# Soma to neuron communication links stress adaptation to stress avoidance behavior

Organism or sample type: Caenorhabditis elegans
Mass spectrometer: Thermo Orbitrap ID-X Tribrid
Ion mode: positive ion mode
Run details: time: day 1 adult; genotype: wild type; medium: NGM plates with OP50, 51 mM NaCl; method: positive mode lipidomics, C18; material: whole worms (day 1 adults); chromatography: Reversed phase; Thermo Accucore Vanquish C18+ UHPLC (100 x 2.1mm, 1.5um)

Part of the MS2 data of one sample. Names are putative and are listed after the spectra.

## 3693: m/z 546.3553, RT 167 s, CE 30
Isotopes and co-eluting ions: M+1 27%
peakList = {86.0963: (7, "C5H12N+"), 104.1068: (65, "C5H14NO+"), 184.0732: (100, "C5H15NO4P+"), 258.1081: 2, 528.3459: 9, 546.3549: (17, "C28H53NO7P+ (precursor)")}
## 3694: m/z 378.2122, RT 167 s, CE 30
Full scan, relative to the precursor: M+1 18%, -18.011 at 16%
peakList = {55.0176: (53, "C3H3O+"), 55.0543: (61, "C4H7+"), 57.0335: (65, "C3H5O+"), 97.0648: (100, "C6H9O+"), 99.0438: (98, "C5H7O2+"), 101.0598: (60, "C5H9O2+"), 109.1009: (47, "C8H13+"), 113.0594: (64, "C6H9O2+"), 137.9819: 42, 141.0922: 41}
## 3696: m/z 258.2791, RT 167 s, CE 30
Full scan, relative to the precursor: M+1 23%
peakList = {58.0651: (17, "C3H8N+"), 113.0601: 8, 149.0960: 4, 150.0515: 4, 258.2790: (100, "C16H36NO+ (precursor)")}
## 3710: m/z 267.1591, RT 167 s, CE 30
peakList = {109.0650: (100, "C7H9O+"), 169.0852: (90, "C9H13O3+"), 235.7593: 88, 267.1593: (77, "C15H23O4+ (precursor)")}
## 3732: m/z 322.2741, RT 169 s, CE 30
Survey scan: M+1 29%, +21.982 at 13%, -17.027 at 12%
peakList = {52.0552: 13, 57.0335: (14, "C3H5O+"), 62.0599: (100, "C2H8NO+"), 111.0804: (18, "C7H11O+"), 132.1698: 12, 322.2751: (17, "C20H36NO2+ (precursor)")}
## 3734: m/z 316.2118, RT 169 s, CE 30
peakList = {102.0913: (78, "C5H12NO+"), 111.0440: (100, "C6H7O2+"), 131.1013: 41, 225.1767: 44}
## 3737: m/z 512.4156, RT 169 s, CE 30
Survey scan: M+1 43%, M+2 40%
peakList = {63.9576: 19, 71.0854: (29, "C5H11+"), 88.1117: 28, 89.0596: (100, "C4H9O2+"), 95.0188: 20, 133.0859: (73, "C6H13O3+"), 177.1118: (25, "C8H17O4+"), 390.7099: 22}
## 3742: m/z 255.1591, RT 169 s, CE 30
peakList = {95.0857: (59, "C7H11+"), 111.0445: (100, "C6H7O2+"), 139.1110: (45, "C9H15O+"), 167.1065: (52, "C10H15O2+")}

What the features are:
3693 (546.3553): Level 3: LPC 20:3 | C28H52NO7P | [M+H]+.
3694 (378.2122): The ion is C17H32NO8+. Confidence 0.98.
3696 (258.2791): The ion is C16H36NO+.
3710 (267.1591): The ion is C15H23O4+.
3732 (322.2741): [M+H]+ of NAE 18:3, C20H35NO2 (rule-based lipid annotation).
3734 (316.2118): The ion is C16H30NO5+. Confidence 0.97.
3737 (512.4156): The ion is C26H58NO8+. Confidence 0.99.
3742 (255.1591): The ion is C14H23O4+. Confidence 0.95.
